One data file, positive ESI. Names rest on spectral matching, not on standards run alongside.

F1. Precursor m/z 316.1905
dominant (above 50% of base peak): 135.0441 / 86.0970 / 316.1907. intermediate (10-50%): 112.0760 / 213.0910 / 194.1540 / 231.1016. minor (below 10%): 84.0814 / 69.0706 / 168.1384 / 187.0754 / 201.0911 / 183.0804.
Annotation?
Level 3: C19H25NO3 | [M+H]+ | piperettine or isomer | O=C(CCCCC=Cc1ccc2c(c1)OCO2)N1CCCCC1. Belongs to Organoheterocyclic compounds > Benzodioxoles. RT = 5.0 min.
Peak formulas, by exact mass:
- 84.0814 = C5H10N+
- 86.0970 = C5H12N+
- 112.0760 = C6H10NO+
- 135.0441 = C8H7O2+
- 187.0754 = C12H11O2+
- 194.1540 = C12H20NO+
- 213.0910 = C14H13O2+
- 231.1016 = C14H15O3+
- 316.1907 = C19H26NO3+ (precursor)

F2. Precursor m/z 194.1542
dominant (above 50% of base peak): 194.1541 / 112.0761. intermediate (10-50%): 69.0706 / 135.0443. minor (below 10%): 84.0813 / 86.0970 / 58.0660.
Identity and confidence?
Composition C12H20NO+; not identified further. RT = 5.1 min.
Peak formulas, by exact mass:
- 58.0660 = C3H8N+
- 69.0706 = C5H9+
- 84.0813 = C5H10N+
- 86.0970 = C5H12N+
- 112.0761 = C6H10NO+
- 194.1541 = C12H20NO+ (precursor)

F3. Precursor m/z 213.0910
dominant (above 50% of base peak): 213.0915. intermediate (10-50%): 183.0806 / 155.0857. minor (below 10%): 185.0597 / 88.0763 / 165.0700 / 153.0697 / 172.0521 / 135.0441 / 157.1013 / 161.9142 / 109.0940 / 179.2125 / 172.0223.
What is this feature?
Composition C14H13O2+; not identified further. RT = 5.1 min.
Peak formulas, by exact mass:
- 135.0441 = C8H7O2+
- 153.0697 = C12H9+
- 155.0857 = C12H11+
- 157.1013 = C12H13+
- 165.0700 = C13H9+
- 183.0806 = C13H11O+
- 185.0597 = C12H9O2+
- 213.0915 = C14H13O2+ (precursor)

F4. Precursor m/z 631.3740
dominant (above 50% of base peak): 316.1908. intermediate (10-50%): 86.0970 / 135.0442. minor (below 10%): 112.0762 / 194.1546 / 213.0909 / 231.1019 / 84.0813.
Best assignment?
Composition C38H51N2O6+; not identified further. Likely class: Benzodioxoles. RT = 5.1 min.
Peak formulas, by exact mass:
- 86.0970 = C5H12N+
- 112.0762 = C6H10NO+
- 135.0442 = C8H7O2+
- 194.1546 = C12H20NO+
- 213.0909 = C14H13O2+
- 231.1019 = C14H15O3+
- 316.1908 = C19H26NO3+

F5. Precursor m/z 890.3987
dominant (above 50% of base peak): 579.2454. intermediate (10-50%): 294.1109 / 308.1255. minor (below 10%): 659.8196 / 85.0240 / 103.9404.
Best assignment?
Not annotated. RT = 5.1 min

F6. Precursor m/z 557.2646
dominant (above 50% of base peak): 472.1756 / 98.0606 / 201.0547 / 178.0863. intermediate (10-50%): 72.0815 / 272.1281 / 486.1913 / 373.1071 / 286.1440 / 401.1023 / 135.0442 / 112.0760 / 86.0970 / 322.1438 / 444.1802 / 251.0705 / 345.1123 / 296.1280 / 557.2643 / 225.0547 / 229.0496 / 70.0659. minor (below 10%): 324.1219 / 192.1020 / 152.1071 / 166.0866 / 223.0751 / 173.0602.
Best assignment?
C33H37N2O6+; most likely C33H36N2O6 as [M+H]+. No structure assigned. Likely class: Benzodioxoles. RT = 5.1 min.
Peak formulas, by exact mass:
- 70.0659 = C4H8N+
- 72.0815 = C4H10N+
- 86.0970 = C5H12N+
- 98.0606 = C5H8NO+
- 112.0760 = C6H10NO+
- 135.0442 = C8H7O2+
- 152.1071 = C9H14NO+
- 166.0866 = C9H12NO2+
- 173.0602 = C11H9O2+
- 178.0863 = C10H12NO2+
- 192.1020 = C11H14NO2+
- 201.0547 = C12H9O3+
- 223.0751 = C15H11O2+
- 225.0547 = C14H9O3+
- 229.0496 = C13H9O4+
- 251.0705 = C16H11O3+
- 272.1281 = C16H18NO3+
- 286.1440 = C17H20NO3+
- 296.1280 = C18H18NO3+
- 322.1438 = C20H20NO3+
- 345.1123 = C22H17O4+
- 373.1071 = C23H17O5+
- 401.1023 = C24H17O6+
- 444.1802 = C27H26NO5+
- 472.1756 = C28H26NO6+
- 486.1913 = C29H28NO6+
- 557.2643 = C33H37N2O6+ (precursor)

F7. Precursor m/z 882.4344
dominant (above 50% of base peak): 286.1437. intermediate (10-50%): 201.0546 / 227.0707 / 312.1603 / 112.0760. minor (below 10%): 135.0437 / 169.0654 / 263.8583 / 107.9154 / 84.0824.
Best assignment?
Unknown. RT = 5.1 min

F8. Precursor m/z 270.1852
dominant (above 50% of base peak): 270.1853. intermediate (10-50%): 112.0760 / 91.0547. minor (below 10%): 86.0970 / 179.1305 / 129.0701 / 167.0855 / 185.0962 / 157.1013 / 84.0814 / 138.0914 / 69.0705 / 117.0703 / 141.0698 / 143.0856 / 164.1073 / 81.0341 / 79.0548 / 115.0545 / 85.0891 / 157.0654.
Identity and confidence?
C18H24NO+; most likely C18H23NO as [M+H]+. No structure assigned. RT = 5.1 min.
Peak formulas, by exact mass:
- 69.0705 = C5H9+
- 79.0548 = C6H7+
- 81.0341 = C5H5O+
- 84.0814 = C5H10N+
- 86.0970 = C5H12N+
- 91.0547 = C7H7+
- 112.0760 = C6H10NO+
- 115.0545 = C9H7+
- 117.0703 = C9H9+
- 129.0701 = C10H9+
- 138.0914 = C8H12NO+
- 141.0698 = C11H9+
- 143.0856 = C11H11+
- 157.1013 = C12H13+
- 164.1073 = C10H14NO+
- 167.0855 = C13H11+
- 179.1305 = C11H17NO+•
- 185.0962 = C13H13O+
- 270.1853 = C18H24NO+ (precursor)
Structure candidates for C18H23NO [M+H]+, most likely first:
- O=C(C=CC=CCCc1ccccc1)N1CCCCC1 (in silico), p=15%
- something else, p=85%

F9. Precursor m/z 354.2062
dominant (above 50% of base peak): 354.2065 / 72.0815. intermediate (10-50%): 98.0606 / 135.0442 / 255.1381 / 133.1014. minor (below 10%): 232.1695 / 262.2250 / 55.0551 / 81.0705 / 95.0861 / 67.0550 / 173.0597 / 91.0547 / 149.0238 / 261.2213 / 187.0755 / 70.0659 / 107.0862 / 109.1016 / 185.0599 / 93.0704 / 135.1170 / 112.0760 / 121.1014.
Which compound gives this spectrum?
Composition C22H28NO3+; not identified further. Likely class: Benzodioxoles. RT = 5.1 min.
Peak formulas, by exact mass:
- 55.0551 = C4H7+
- 67.0550 = C5H7+
- 70.0659 = C4H8N+
- 72.0815 = C4H10N+
- 81.0705 = C6H9+
- 91.0547 = C7H7+
- 95.0861 = C7H11+
- 98.0606 = C5H8NO+
- 107.0862 = C8H11+
- 133.1014 = C10H13+
- 135.0442 = C8H7O2+
- 149.0238 = C8H5O3+
- 173.0597 = C11H9O2+
- 187.0755 = C12H11O2+
- 232.1695 = C15H22NO+
- 255.1381 = C17H19O2+
- 354.2065 = C22H28NO3+ (precursor)

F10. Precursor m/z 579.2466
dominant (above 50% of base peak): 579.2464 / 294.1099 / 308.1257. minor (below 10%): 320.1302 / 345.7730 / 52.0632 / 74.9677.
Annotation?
Composition C33H36N2NaO6+; not identified further. Likely class: Benzodioxoles. This ion alone may not settle the call. RT = 5.1 min.
Peak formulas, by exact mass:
- 294.1099 = C16H17NNaO3+
- 308.1257 = C17H19NNaO3+
- 579.2464 = C33H36N2NaO6+ (precursor)

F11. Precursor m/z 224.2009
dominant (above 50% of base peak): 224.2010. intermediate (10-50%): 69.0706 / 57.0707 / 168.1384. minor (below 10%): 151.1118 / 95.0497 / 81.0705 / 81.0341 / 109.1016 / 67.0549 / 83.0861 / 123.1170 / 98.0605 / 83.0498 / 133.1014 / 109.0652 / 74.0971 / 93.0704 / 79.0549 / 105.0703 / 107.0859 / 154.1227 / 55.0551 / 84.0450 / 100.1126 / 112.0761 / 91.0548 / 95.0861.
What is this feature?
Level 2: Pellitorine | C14H25NO | [M+H]+ | CCCCCC=CC=CC(=O)NCC(C)C. Compound class: Lipids and lipid-like molecules > Fatty Acyls. RT = 5.1 min.
Peak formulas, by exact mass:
- 55.0551 = C4H7+
- 57.0707 = C4H9+
- 67.0549 = C5H7+
- 69.0706 = C5H9+
- 74.0971 = C4H12N+ from *NCC(C)C
- 79.0549 = C6H7+
- 81.0341 = C5H5O+
- 81.0705 = C6H9+
- 83.0498 = C5H7O+
- 83.0861 = C6H11+
- 84.0450 = C4H6NO+
- 93.0704 = C7H9+
- 95.0497 = C6H7O+
- 98.0605 = C5H8NO+
- 109.0652 = C7H9O+
- 109.1016 = C8H13+
- 123.1170 = C9H15+ from *C=CC=CCCCCC
- 151.1118 = C10H15O+ from *C(=O)C=CC=CCCCCC
- 154.1227 = C9H16NO+ from *C=CC=CC(=O)NCC(C)C
- 168.1384 = C10H18NO+
- 224.2010 = C14H26NO+ (precursor)

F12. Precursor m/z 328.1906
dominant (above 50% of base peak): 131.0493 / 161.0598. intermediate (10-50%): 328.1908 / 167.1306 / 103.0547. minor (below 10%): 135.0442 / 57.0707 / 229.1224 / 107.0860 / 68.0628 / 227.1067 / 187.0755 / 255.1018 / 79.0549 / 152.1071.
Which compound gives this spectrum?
Composition C20H26NO3+; not identified further. Likely class: Benzodioxoles. RT = 5.1 min.
Peak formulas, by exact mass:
- 57.0707 = C4H9+
- 103.0547 = C8H7+
- 107.0860 = C8H11+
- 131.0493 = C9H7O+
- 135.0442 = C8H7O2+
- 161.0598 = C10H9O2+
- 227.1067 = C15H15O2+
- 229.1224 = C15H17O2+
- 328.1908 = C20H26NO3+ (precursor)

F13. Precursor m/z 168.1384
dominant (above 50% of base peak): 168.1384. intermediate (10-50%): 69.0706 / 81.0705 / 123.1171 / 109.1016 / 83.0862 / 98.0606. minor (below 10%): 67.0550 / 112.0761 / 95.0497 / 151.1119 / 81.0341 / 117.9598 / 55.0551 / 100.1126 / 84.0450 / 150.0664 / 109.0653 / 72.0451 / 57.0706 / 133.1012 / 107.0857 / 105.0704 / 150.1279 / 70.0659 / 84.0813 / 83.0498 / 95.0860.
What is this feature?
Composition C10H18NO+; not identified further. Possibly formed in the source. RT = 5.2 min.
Peak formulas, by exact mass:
- 55.0551 = C4H7+
- 57.0706 = C4H9+
- 67.0550 = C5H7+
- 69.0706 = C5H9+
- 70.0659 = C4H8N+
- 72.0451 = C3H6NO+
- 81.0341 = C5H5O+
- 81.0705 = C6H9+
- 83.0498 = C5H7O+
- 83.0862 = C6H11+
- 84.0450 = C4H6NO+
- 84.0813 = C5H10N+
- 95.0497 = C6H7O+
- 95.0860 = C7H11+
- 98.0606 = C5H8NO+
- 100.1126 = C6H14N+
- 105.0704 = C8H9+
- 107.0857 = C8H11+
- 109.0653 = C7H9O+
- 109.1016 = C8H13+
- 112.0761 = C6H10NO+
- 123.1171 = C9H15+
- 133.1012 = C10H13+
- 150.1279 = C10H16N+
- 151.1119 = C10H15O+
- 168.1384 = C10H18NO+ (precursor)

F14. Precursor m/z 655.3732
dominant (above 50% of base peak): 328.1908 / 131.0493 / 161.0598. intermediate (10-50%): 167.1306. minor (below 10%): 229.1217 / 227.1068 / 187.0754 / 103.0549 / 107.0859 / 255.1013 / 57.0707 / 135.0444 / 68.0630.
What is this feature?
Composition C40H51N2O6+; not identified further. Likely class: Benzodioxoles. RT = 5.2 min.
Peak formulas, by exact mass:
- 57.0707 = C4H9+
- 103.0549 = C8H7+
- 107.0859 = C8H11+
- 131.0493 = C9H7O+
- 135.0444 = C8H7O2+
- 161.0598 = C10H9O2+
- 187.0754 = C12H11O2+
- 227.1068 = C15H15O2+
- 255.1013 = C16H15O3+
- 328.1908 = C20H26NO3+

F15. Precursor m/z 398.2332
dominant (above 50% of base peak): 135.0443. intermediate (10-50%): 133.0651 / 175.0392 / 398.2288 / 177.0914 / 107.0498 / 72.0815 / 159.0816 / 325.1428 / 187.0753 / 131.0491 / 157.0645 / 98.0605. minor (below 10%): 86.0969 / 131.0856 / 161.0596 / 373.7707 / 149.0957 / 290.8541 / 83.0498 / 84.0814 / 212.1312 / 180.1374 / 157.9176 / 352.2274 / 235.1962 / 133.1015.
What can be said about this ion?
C24H32NO4+; most likely C24H31NO4 as [M+H]+. No structure assigned. RT = 5.2 min.
Peak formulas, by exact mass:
- 72.0815 = C4H10N+
- 83.0498 = C5H7O+
- 84.0814 = C5H10N+
- 86.0969 = C5H12N+
- 98.0605 = C5H8NO+
- 107.0498 = C7H7O+
- 131.0491 = C9H7O+
- 131.0856 = C10H11+
- 133.0651 = C9H9O+
- 133.1015 = C10H13+
- 135.0443 = C8H7O2+
- 149.0957 = C10H13O+
- 157.0645 = C11H9O+
- 159.0816 = C11H11O+
- 161.0596 = C10H9O2+
- 175.0392 = C10H7O3+
- 177.0914 = C11H13O2+
- 187.0753 = C12H11O2+
- 352.2274 = C23H30NO2+
- 398.2288 = C24H32NO4+ (precursor)
Structure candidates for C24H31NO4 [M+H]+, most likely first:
- O=C(C=CC=CCCCCCCC1OC1c1ccc2c(c1)OCO2)N1CCCC1 (in silico), p=8%
- CC(C)CNC(=O)C=CC1OC1CCCCC=CC=Cc1ccc2c(c1)OCO2 (in silico), p=3%
- O=C(C=CC1OC1CCCCCCC=Cc1ccc2c(c1)OCO2)N1CCCC1 (in silico), p=3%
- something else, p=86%

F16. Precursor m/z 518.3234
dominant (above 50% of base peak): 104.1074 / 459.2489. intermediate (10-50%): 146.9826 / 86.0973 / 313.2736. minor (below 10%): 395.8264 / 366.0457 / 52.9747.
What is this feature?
[M+Na]+ of LPC 16:0, C24H50NO7P; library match, given at the level the spectrum supports. Compound class: lysophosphatidylcholine. RT = 5.2 min.
Peak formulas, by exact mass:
- 86.0973 = C5H12N+
- 104.1074 = C5H14NO+
- 146.9826 = C2H5NaO4P+
- 313.2736 = C19H37O3+
- 459.2489 = C21H41NaO7P+

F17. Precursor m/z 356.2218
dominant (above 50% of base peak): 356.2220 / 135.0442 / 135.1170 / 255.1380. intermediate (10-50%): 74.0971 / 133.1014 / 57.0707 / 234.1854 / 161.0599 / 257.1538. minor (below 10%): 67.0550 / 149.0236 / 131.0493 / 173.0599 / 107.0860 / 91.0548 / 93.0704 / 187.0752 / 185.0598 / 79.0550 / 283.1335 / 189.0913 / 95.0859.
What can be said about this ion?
Composition C22H30NO3+; not identified further. Likely class: Benzodioxoles. RT = 5.2 min.
Peak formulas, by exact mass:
- 57.0707 = C4H9+
- 67.0550 = C5H7+
- 74.0971 = C4H12N+
- 91.0548 = C7H7+
- 93.0704 = C7H9+
- 107.0860 = C8H11+
- 131.0493 = C9H7O+
- 133.1014 = C10H13+
- 135.0442 = C8H7O2+
- 135.1170 = C10H15+
- 149.0236 = C8H5O3+
- 161.0599 = C10H9O2+
- 173.0599 = C11H9O2+
- 185.0598 = C12H9O2+
- 187.0752 = C12H11O2+
- 234.1854 = C15H24NO+
- 255.1380 = C17H19O2+
- 257.1538 = C17H21O2+
- 356.2220 = C22H30NO3+ (precursor)

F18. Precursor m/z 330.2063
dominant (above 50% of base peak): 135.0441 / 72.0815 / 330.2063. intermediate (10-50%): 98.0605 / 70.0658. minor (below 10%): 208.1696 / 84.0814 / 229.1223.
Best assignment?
Composition C20H28NO3+; not identified further. Likely class: Benzodioxoles. RT = 5.2 min.
Peak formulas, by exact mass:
- 70.0658 = C4H8N+
- 72.0815 = C4H10N+
- 84.0814 = C5H10N+
- 98.0605 = C5H8NO+
- 135.0441 = C8H7O2+
- 208.1696 = C13H22NO+
- 330.2063 = C20H28NO3+ (precursor)

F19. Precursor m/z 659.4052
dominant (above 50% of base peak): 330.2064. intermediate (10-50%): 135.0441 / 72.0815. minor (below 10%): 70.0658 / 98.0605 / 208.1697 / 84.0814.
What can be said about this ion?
Composition C40H55N2O6+; not identified further. Likely class: Benzodioxoles. RT = 5.2 min.
Peak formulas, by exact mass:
- 70.0658 = C4H8N+
- 72.0815 = C4H10N+
- 84.0814 = C5H10N+
- 98.0605 = C5H8NO+
- 135.0441 = C8H7O2+
- 208.1697 = C13H22NO+
- 330.2064 = C20H28NO3+

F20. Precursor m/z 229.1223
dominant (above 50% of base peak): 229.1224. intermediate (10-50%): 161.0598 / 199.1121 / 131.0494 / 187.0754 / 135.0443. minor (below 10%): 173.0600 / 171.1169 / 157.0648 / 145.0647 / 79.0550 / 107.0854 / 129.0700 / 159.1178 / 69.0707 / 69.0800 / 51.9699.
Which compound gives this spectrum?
Composition C15H17O2+; not identified further. Likely class: Benzodioxoles. RT = 5.3 min.
Peak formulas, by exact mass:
- 69.0707 = C5H9+
- 79.0550 = C6H7+
- 107.0854 = C8H11+
- 129.0700 = C10H9+
- 131.0494 = C9H7O+
- 135.0443 = C8H7O2+
- 145.0647 = C10H9O+
- 157.0648 = C11H9O+
- 159.1178 = C12H15+
- 161.0598 = C10H9O2+
- 171.1169 = C13H15+
- 173.0600 = C11H9O2+
- 187.0754 = C12H11O2+
- 199.1121 = C14H15O+
- 229.1224 = C15H17O2+ (precursor)
Structure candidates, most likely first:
- 2-(1,3-benzodioxol-5-ylmethylidene)-6-methylcyclohexan-1-ol, CC1CCCC(=Cc2ccc3c(c2)OCO3)C1O as [M+H-H2O]+, p=15%
- spiro[cyclohexane-1,7'-cyclopenta[f][1,3]benzodioxole], C1=CC2(CCCCC2)c2cc3c(cc21)OCO3 as [M+H]+, p=10%
- 2-(1,3-benzodioxol-5-ylmethylidene)-4-methylcyclohexan-1-ol, CC1CCC(O)C(=Cc2ccc3c(c2)OCO3)C1 as [M+H-H2O]+, p=9%
- 1-(1,3-benzodioxol-5-yl)oct-1-yn-3-ol, CCCCCC(O)C#Cc1ccc2c(c1)OCO2 as [M+H-H2O]+, p=3%
- something else, p=63%

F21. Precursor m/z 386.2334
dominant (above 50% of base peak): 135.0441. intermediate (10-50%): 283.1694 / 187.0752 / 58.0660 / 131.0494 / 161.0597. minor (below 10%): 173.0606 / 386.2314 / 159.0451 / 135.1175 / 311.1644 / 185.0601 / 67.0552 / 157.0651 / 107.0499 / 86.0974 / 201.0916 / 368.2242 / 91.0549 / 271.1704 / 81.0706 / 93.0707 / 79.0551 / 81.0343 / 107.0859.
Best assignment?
C23H32NO4+; most likely C23H31NO4 as [M+H]+. No structure assigned. Likely class: Benzodioxoles. RT = 5.3 min.
Peak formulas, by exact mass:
- 58.0660 = C3H8N+
- 67.0552 = C5H7+
- 86.0974 = C5H12N+
- 107.0499 = C7H7O+
- 131.0494 = C9H7O+
- 135.0441 = C8H7O2+
- 135.1175 = C10H15+
- 157.0651 = C11H9O+
- 159.0451 = C10H7O2+
- 161.0597 = C10H9O2+
- 173.0606 = C11H9O2+
- 185.0601 = C12H9O2+
- 187.0752 = C12H11O2+
- 201.0916 = C13H13O2+
- 283.1694 = C19H23O2+
- 311.1644 = C20H23O3+
- 386.2314 = C23H32NO4+ (precursor)
Structure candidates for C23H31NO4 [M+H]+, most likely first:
- CC(CO)NC(=O)C=CC=CCCCCCCC=Cc1ccc2c(c1)OCO2 (in silico), p=6%
- CC(O)CNC(=O)C=CC=CCCCCCCC=Cc1ccc2c(c1)OCO2 (in silico), p=4%
- O=C(C=CC=CCCCCCCC=Cc1ccc2c(c1)OCO2)NCCCO (in silico), p=3%
- something else, p=87%

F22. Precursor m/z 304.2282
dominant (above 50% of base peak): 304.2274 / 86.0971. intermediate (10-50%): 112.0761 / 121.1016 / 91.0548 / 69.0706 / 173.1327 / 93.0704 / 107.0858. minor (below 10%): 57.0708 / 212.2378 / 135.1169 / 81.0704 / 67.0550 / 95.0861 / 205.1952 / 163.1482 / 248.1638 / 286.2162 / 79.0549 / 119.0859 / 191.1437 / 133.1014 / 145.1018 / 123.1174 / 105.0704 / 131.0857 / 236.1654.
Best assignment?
Ion formula probably C19H30NO2+. RT = 5.3 min.
Peak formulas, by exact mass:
- 57.0708 = C4H9+
- 67.0550 = C5H7+
- 69.0706 = C5H9+
- 79.0549 = C6H7+
- 81.0704 = C6H9+
- 86.0971 = C5H12N+
- 91.0548 = C7H7+
- 93.0704 = C7H9+
- 95.0861 = C7H11+
- 105.0704 = C8H9+
- 107.0858 = C8H11+
- 112.0761 = C6H10NO+
- 119.0859 = C9H11+
- 121.1016 = C9H13+
- 123.1174 = C9H15+
- 131.0857 = C10H11+
- 133.1014 = C10H13+
- 135.1169 = C10H15+
- 145.1018 = C11H13+
- 163.1482 = C12H19+
- 173.1327 = C13H17+
- 191.1437 = C13H19O+
- 205.1952 = C15H25+
- 236.1654 = C14H22NO2+
- 286.2162 = C19H28NO+
- 304.2274 = C19H30NO2+ (precursor)

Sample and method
Species named by the depositors: Homo sapiens
Mass spectrometer: Q Exactive
This injection: extract: methanol-water (1:1); method: C18 reverse phase, ESI positive, Q Exactive
Study: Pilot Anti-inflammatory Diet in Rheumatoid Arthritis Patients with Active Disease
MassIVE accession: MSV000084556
